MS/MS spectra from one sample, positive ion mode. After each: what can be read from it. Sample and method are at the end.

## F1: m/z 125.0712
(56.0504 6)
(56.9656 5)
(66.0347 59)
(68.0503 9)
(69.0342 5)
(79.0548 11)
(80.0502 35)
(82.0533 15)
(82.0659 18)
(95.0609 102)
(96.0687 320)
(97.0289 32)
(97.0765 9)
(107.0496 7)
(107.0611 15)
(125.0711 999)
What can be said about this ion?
C6H9N2O+; most likely C6H8N2O as [M+H]+. No structure assigned. Collision energy 27.5.
Assigned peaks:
- 125.0711: C6H9N2O+ (precursor)
- 107.0611: C6H7N2+ (H2O lost)
- 95.0609: C5H7N2+ (CH2O lost)
- 82.0659: C5H8N+ (HNCO lost)
- 80.0502: C5H6N+ (CH3NO lost)
- 66.0347: C4H4N+ (C2H5NO lost)
Possible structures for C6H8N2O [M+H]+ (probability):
- Cn1cnc(CC=O)c1: 0.30
- something else: 0.70

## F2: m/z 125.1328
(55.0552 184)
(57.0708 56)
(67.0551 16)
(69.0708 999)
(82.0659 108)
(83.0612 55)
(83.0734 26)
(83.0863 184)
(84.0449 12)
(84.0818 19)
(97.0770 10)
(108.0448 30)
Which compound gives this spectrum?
Ion formula C9H17+; adduct and structure open. Collision energy 27.5.
Assigned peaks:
- 83.0863: C6H11+ (C3H6 lost)
- 69.0708: C5H9+ (C4H8 lost)
- 57.0708: C4H9+ (C5H8 lost)
- 55.0552: C4H7+ (C5H10 lost)

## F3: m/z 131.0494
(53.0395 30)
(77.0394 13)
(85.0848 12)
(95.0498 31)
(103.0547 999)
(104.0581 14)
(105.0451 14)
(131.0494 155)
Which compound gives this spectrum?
Ion formula C9H7O+; adduct and structure open. Collision energy 27.5.
Assigned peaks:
- 131.0494: C9H7O+ (precursor)
- 103.0547: C8H7+ (CO lost)
Possible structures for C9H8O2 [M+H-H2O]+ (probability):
- Cinnamic acid, O=C(O)C=Cc1ccccc1: 0.30
- something else: 0.70

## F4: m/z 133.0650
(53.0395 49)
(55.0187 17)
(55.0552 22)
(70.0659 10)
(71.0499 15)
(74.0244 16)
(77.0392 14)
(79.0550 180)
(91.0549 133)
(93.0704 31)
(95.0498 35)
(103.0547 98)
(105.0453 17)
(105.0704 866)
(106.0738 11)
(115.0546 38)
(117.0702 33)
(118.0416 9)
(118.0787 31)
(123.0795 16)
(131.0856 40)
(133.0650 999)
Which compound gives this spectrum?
C9H9O+; most likely C9H8O as [M+H]+. No structure assigned. Collision energy 27.5.
Assigned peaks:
- 133.0650: C9H9O+ (precursor)
- 115.0546: C9H7+ (H2O lost)
- 105.0704: C8H9+ (CO lost)
- 103.0547: C8H7+ (CH2O lost)
- 95.0498: C6H7O+ (C3H2 lost)
- 91.0549: C7H7+ (C2H2O lost)
- 79.0550: C6H7+ (C3H2O lost)
- 53.0395: C4H5+ (C5H4O lost)
Possible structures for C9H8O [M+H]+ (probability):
- 6-methyl-1-benzofuran, Cc1ccc2ccoc2c1: 0.04
- 4-Methylbenzofuran, Cc1cccc2occc12: 0.03
- 5-methyl-1-benzofuran, Cc1ccc2occc2c1: 0.03
- something else: 0.90

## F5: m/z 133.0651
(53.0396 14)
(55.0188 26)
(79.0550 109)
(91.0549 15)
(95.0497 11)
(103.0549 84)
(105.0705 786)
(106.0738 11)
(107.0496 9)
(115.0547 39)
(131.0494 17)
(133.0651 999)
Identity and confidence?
C9H9O+; most likely C9H8O as [M+H]+. No structure assigned. Collision energy 27.5.
Assigned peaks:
- 133.0651: C9H9O+ (precursor)
- 115.0547: C9H7+ (H2O lost)
- 105.0705: C8H9+ (CO lost)
- 103.0549: C8H7+ (CH2O lost)
- 79.0550: C6H7+ (C3H2O lost)
Possible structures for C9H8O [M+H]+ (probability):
- 6-methyl-1-benzofuran, Cc1ccc2ccoc2c1: 0.04
- 4-Methylbenzofuran, Cc1cccc2occc12: 0.03
- 5-methyl-1-benzofuran, Cc1ccc2occc2c1: 0.03
- something else: 0.90

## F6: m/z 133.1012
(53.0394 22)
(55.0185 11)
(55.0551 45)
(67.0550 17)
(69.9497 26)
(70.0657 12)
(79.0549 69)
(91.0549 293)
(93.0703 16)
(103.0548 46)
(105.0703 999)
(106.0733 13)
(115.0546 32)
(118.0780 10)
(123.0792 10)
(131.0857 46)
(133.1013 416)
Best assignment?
Ion formula C10H13+; adduct and structure open. Collision energy 27.5.
Assigned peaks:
- 133.1013: C10H13+ (precursor)
- 105.0703: C8H9+ (C2H4 lost)
- 103.0548: C8H7+ (C2H6 lost)
- 91.0549: C7H7+ (C3H6 lost)
- 79.0549: C6H7+ (C4H6 lost)
- 55.0551: C4H7+ (C6H6 lost)

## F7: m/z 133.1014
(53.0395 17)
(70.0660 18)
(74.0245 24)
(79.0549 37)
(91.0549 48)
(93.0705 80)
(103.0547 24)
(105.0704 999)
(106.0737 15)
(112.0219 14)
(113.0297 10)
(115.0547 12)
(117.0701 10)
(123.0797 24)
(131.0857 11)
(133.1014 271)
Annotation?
Ion formula C10H13+; adduct and structure open. Collision energy 27.5.
Assigned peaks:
- 133.1014: C10H13+ (precursor)
- 105.0704: C8H9+ (C2H4 lost)
- 93.0705: C7H9+ (C3H4 lost)
- 91.0549: C7H7+ (C3H6 lost)

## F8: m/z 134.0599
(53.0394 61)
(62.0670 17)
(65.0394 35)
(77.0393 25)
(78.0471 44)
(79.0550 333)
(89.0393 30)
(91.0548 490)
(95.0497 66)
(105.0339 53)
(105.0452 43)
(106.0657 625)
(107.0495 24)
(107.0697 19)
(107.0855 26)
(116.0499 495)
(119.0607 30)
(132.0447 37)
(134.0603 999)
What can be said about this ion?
Ion formula C8H8NO+; adduct and structure open. Collision energy 27.5.
Assigned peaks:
- 134.0603: C8H8NO+ (precursor)
- 116.0499: C8H6N+ (H2O lost)
- 106.0657: C7H8N+ (CO lost)
- 105.0339: C7H5O+ (CH3N lost)
- 95.0497: C6H7O+ (C2HN lost)
- 91.0548: C7H7+ (HNCO lost)
- 89.0393: C7H5+ (CH3NO lost)
- 79.0550: C6H7+ (C2HNO lost)
- 65.0394: C5H5+ (C3H3NO lost)
- 53.0394: C4H5+ (C4H3NO lost)
Possible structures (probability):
- Isoindolin-1-one, OC1=NCc2ccccc21 as [M+H]+: 0.24
- 2-Oxindole, O=C1Cc2ccccc2N1 as [M+H]+: 0.07
- N-Methylanthranilic Acid, CNc1ccccc1C(=O)O as [M+H-H2O]+: 0.05
- something else: 0.64

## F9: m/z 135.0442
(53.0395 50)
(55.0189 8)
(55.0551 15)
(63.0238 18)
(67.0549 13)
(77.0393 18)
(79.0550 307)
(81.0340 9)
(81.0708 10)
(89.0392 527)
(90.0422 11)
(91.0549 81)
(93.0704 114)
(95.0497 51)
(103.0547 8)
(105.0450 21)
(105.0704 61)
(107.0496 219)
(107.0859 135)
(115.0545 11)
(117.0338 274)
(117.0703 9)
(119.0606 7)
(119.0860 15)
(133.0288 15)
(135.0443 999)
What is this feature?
C8H7O2+; most likely C8H6O2 as [M+H]+. No structure assigned. Collision energy 27.5.
Assigned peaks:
- 135.0443: C8H7O2+ (precursor)
- 117.0338: C8H5O+ (H2O lost)
- 107.0496: C7H7O+ (CO lost)
- 91.0549: C7H7+ (CO2 lost)
- 89.0392: C7H5+ (CH2O2 lost)
- 79.0550: C6H7+ (C2O2 lost)
- 53.0395: C4H5+ (C4H2O2 lost)
Possible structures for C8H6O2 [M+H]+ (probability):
- Phthalide, O=C1OCc2ccccc21: 0.05
- cycloocta-2,5,7-triene-1,4-dione, O=c1ccccc(=O)cc1: 0.05
- 4H-1-benzofuran-2-one, O=C1C=C2CC=CC=C2O1: 0.04
- Phthalaldehyde, O=Cc1ccccc1C=O: 0.03
- something else: 0.83

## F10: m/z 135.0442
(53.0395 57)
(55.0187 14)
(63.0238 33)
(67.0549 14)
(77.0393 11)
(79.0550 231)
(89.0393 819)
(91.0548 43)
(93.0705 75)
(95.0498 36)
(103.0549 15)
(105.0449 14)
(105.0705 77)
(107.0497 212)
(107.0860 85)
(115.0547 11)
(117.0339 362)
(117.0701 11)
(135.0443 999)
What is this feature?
Level 3: related to the [M+H-H2O]+ ion of Tropic acid, O=C(O)C(CO)c1ccccc1, with -CH2 (-14.0157 Da). That gives C8H7O2+. Treat the relationship as a lead only. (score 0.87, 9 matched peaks). Collision energy 27.5.
Assigned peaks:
- 135.0443: C8H7O2+ (precursor)
- 117.0339: C8H5O+ (H2O lost)
- 107.0497: C7H7O+ (CO lost)
- 91.0548: C7H7+ (CO2 lost)
- 89.0393: C7H5+ (CH2O2 lost)
- 79.0550: C6H7+ (C2O2 lost)
- 77.0393: C6H5+ (C2H2O2 lost)
- 63.0238: C5H3+ (C3H4O2 lost)

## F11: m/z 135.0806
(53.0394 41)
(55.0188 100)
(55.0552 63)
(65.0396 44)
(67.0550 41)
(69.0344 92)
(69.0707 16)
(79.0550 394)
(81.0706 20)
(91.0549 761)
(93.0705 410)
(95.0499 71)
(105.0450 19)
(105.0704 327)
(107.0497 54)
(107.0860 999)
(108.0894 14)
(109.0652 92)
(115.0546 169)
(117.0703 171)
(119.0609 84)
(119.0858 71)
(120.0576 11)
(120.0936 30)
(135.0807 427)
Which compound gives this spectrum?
Ion formula C9H11O+; adduct and structure open. Collision energy 27.5.
Assigned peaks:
- 135.0807: C9H11O+ (precursor)
- 117.0703: C9H9+ (H2O lost)
- 109.0652: C7H9O+ (C2H2 lost)
- 107.0860: C8H11+ (CO lost)
- 107.0497: C7H7O+ (C2H4 lost)
- 105.0704: C8H9+ (CH2O lost)
- 95.0499: C6H7O+ (C3H4 lost)
- 93.0705: C7H9+ (C2H2O lost)
- 91.0549: C7H7+ (C2H4O lost)
- 79.0550: C6H7+ (C3H4O lost)
- 69.0344: C4H5O+ (C5H6 lost)
- 67.0550: C5H7+ (C4H4O lost)
- 65.0396: C5H5+ (C4H6O lost)
- 55.0552: C4H7+ (C5H4O lost)
- 55.0188: C3H3O+ (C6H8 lost)
- 53.0394: C4H5+ (C5H6O lost)

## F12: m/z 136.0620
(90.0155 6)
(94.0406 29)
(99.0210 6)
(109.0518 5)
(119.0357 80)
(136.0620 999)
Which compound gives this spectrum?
Ion formula C5H6N5+; adduct and structure open. Collision energy 27.5.
Assigned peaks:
- 136.0620: C5H6N5+ (precursor)
- 119.0357: C5H3N4+ (NH3 lost)
- 109.0518: C4H5N4+ (HCN lost)
- 94.0406: C4H4N3+ (CH2N2 lost)

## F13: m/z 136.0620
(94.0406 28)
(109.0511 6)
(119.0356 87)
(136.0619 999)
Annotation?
Ion formula C5H6N5+; adduct and structure open. Collision energy 27.5.
Assigned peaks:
- 136.0619: C5H6N5+ (precursor)
- 119.0356: C5H3N4+ (NH3 lost)
- 109.0511: C4H5N4+ (HCN lost)
- 94.0406: C4H4N3+ (CH2N2 lost)

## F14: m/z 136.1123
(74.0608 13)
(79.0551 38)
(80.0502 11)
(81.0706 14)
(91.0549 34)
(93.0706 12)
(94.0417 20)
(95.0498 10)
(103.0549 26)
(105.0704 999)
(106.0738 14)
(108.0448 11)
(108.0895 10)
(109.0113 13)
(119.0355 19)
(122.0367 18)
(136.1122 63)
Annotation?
Ion formula C9H14N+; adduct and structure open. Collision energy 27.5.
Assigned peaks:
- 136.1122: C9H14N+ (precursor)
- 105.0704: C8H9+ (CH5N lost)

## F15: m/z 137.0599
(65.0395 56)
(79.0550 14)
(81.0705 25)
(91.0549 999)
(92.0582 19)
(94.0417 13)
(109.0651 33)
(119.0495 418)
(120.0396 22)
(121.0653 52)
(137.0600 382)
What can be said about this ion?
C8H9O2+; most likely C8H8O2 as [M+H]+. No structure assigned. Collision energy 27.5.
Assigned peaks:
- 137.0600: C8H9O2+ (precursor)
- 119.0495: C8H7O+ (H2O lost)
- 91.0549: C7H7+ (CH2O2 lost)
- 65.0395: C5H5+ (C3H4O2 lost)
Possible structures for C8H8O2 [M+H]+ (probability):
- 3,4-Dihydroxystyrene, C=Cc1ccc(O)c(O)c1: 0.16
- 2-hydroxy-3-methylcyclohepta-2,4,6-trien-1-one, Cc1ccccc(=O)c1O: 0.04
- 2'-Hydroxyacetophenone, CC(=O)c1ccccc1O: 0.03
- Phenylacetic acid, O=C(O)Cc1ccccc1: 0.03
- something else: 0.74

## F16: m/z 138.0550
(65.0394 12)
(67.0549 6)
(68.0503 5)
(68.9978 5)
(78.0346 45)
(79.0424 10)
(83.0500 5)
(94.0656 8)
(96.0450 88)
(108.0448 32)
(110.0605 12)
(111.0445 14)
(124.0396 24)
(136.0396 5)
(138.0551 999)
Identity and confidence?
Ion formula C7H8NO2+; adduct and structure open. Collision energy 27.5.
Assigned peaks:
- 138.0551: C7H8NO2+ (precursor)
- 124.0396: C6H6NO2+ (CH2 lost)
- 111.0445: C6H7O2+ (HCN lost)
- 110.0605: C6H8NO+ (CO lost)
- 108.0448: C6H6NO+ (CH2O lost)
- 96.0450: C5H6NO+ (C2H2O lost)
- 94.0656: C6H8N+ (CO2 lost)
- 83.0500: C5H7O+ (C2HNO lost)
- 79.0424: C5H5N+•
- 78.0346: C5H4N+ (C2H4O2 lost)
- 68.9978: C3HO2+ (C4H7N lost)
- 68.0503: C4H6N+ (C3H2O2 lost)
- 67.0549: C5H7+ (C2HNO2 lost)
- 65.0394: C5H5+ (C2H3NO2 lost)

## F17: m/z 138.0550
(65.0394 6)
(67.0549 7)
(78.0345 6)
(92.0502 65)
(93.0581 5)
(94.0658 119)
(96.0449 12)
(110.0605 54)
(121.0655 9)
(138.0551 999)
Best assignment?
Ion formula C7H8NO2+; adduct and structure open. Class: Pyridines and derivatives. Collision energy 27.5.
Assigned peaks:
- 138.0551: C7H8NO2+ (precursor)
- 110.0605: C6H8NO+ (CO lost)
- 96.0449: C5H6NO+ (C2H2O lost)
- 94.0658: C6H8N+ (CO2 lost)
- 92.0502: C6H6N+ (CH2O2 lost)
- 78.0345: C5H4N+ (C2H4O2 lost)
- 67.0549: C5H7+ (C2HNO2 lost)
- 65.0394: C5H5+ (C2H3NO2 lost)

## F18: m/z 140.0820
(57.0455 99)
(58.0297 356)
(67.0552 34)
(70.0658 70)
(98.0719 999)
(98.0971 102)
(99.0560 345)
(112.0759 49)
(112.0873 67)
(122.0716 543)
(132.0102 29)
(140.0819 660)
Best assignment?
Ion formula C6H10N3O+; adduct and structure open. Class: Organonitrogen compounds. Collision energy 27.5.
Assigned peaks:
- 140.0819: C6H10N3O+ (precursor)
- 122.0716: C6H8N3+ (H2O lost)
- 112.0873: C5H10N3+ (CO lost)
- 99.0560: C4H7N2O+ (C2H3N lost)
- 98.0719: C4H8N3+ (C2H2O lost)
- 70.0658: C4H8N+ (C2H2N2O lost)
- 58.0297: C2H4NO+ (C4H6N2 lost)
- 57.0455: C2H5N2+ (C4H5NO lost)

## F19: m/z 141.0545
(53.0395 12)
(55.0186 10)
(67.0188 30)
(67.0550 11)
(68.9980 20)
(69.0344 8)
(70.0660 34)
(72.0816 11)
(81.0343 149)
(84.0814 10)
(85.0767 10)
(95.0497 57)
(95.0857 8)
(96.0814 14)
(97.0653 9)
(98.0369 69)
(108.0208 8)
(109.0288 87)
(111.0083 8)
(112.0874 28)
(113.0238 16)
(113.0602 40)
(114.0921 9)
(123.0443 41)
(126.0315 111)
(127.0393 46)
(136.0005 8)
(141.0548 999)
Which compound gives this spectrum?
Formula C7H8O3 ([M+H]+), rings plus double bonds: 4. No structure assigned. Collision energy 27.5.
Assigned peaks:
- 141.0548: C7H9O3+ (precursor)
- 127.0393: C6H7O3+ (CH2 lost)
- 126.0315: C6H6O3+•
- 123.0443: C7H7O2+ (H2O lost)
- 113.0602: C6H9O2+ (CO lost)
- 113.0238: C5H5O3+ (C2H4 lost)
- 111.0083: C5H3O3+ (C2H6 lost)
- 109.0288: C6H5O2+ (CH4O lost)
- 97.0653: C6H9O+ (CO2 lost)
- 95.0497: C6H7O+ (CH2O2 lost)
- 81.0343: C5H5O+ (C2H4O2 lost)
- 69.0344: C4H5O+ (C3H4O2 lost)
- 68.9980: C3HO2+ (C4H8O lost)
- 67.0550: C5H7+ (C2H2O3 lost)
- 67.0188: C4H3O+ (C3H6O2 lost)
- 55.0186: C3H3O+ (C4H6O2 lost)
- 53.0395: C4H5+ (C3H4O3 lost)

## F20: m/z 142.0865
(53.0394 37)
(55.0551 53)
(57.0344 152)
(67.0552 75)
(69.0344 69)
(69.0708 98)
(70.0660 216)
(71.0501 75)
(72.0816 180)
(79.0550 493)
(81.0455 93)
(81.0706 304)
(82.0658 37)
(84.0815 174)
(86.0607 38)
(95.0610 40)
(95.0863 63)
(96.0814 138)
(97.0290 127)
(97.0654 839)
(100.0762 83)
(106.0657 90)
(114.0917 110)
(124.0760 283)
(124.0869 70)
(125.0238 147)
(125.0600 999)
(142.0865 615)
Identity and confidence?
Ion formula C7H12NO2+; adduct and structure open. Collision energy 27.5.
Assigned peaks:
- 142.0865: C7H12NO2+ (precursor)
- 125.0600: C7H9O2+ (NH3 lost)
- 124.0760: C7H10NO+ (H2O lost)
- 114.0917: C6H12NO+ (CO lost)
- 106.0657: C7H8N+ (2 H2O lost)
- 100.0762: C5H10NO+ (C2H2O lost)
- 97.0654: C6H9O+ (CH3NO lost)
- 97.0290: C5H5O2+ (C2H7N lost)
- 96.0814: C6H10N+ (CH2O2 lost)
- 84.0815: C5H10N+ (C2H2O2 lost)
- 81.0706: C6H9+ (CH3NO2 lost)
- 79.0550: C6H7+ (CH5NO2 lost)
- 72.0816: C4H10N+ (C3H2O2 lost)
- 71.0501: C4H7O+ (C3H5NO lost)
- 70.0660: C4H8N+ (C3H4O2 lost)
- 69.0708: C5H9+ (C2H3NO2 lost)
- 69.0344: C4H5O+ (C3H7NO lost)
- 67.0552: C5H7+ (C2H5NO2 lost)
- 57.0344: C3H5O+ (C4H7NO lost)
- 55.0551: C4H7+ (C3H5NO2 lost)

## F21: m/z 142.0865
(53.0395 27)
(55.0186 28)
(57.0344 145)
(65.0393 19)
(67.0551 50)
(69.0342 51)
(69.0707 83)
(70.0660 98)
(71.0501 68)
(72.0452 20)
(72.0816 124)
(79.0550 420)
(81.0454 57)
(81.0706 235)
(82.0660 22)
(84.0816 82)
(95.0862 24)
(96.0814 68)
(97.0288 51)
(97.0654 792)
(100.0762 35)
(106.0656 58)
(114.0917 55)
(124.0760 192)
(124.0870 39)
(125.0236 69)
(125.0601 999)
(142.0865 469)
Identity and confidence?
Ion formula C7H12NO2+; adduct and structure open. Collision energy 27.5.
Assigned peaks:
- 142.0865: C7H12NO2+ (precursor)
- 125.0601: C7H9O2+ (NH3 lost)
- 124.0760: C7H10NO+ (H2O lost)
- 114.0917: C6H12NO+ (CO lost)
- 106.0656: C7H8N+ (2 H2O lost)
- 97.0654: C6H9O+ (CH3NO lost)
- 97.0288: C5H5O2+ (C2H7N lost)
- 96.0814: C6H10N+ (CH2O2 lost)
- 84.0816: C5H10N+ (C2H2O2 lost)
- 81.0706: C6H9+ (CH3NO2 lost)
- 79.0550: C6H7+ (CH5NO2 lost)
- 72.0816: C4H10N+ (C3H2O2 lost)
- 71.0501: C4H7O+ (C3H5NO lost)
- 70.0660: C4H8N+ (C3H4O2 lost)
- 69.0707: C5H9+ (C2H3NO2 lost)
- 69.0342: C4H5O+ (C3H7NO lost)
- 67.0551: C5H7+ (C2H5NO2 lost)
- 57.0344: C3H5O+ (C4H7NO lost)

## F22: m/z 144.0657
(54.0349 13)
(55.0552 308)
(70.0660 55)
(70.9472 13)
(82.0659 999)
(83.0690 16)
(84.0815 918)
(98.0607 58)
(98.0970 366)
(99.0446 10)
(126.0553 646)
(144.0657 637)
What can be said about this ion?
C6H10NO3+; most likely C6H9NO3 as [M+H]+. No structure assigned. Collision energy 27.5.
Assigned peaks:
- 144.0657: C6H10NO3+ (precursor)
- 126.0553: C6H8NO2+ (H2O lost)
- 98.0607: C5H8NO+ (CH2O2 lost)
- 82.0659: C5H8N+ (CH2O3 lost)
- 70.0660: C4H8N+ (C2H2O3 lost)
- 55.0552: C4H7+ (C2H3NO3 lost)

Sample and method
Study organism: Zanthoxylum armatum
Instrument: Q Exactive
Study: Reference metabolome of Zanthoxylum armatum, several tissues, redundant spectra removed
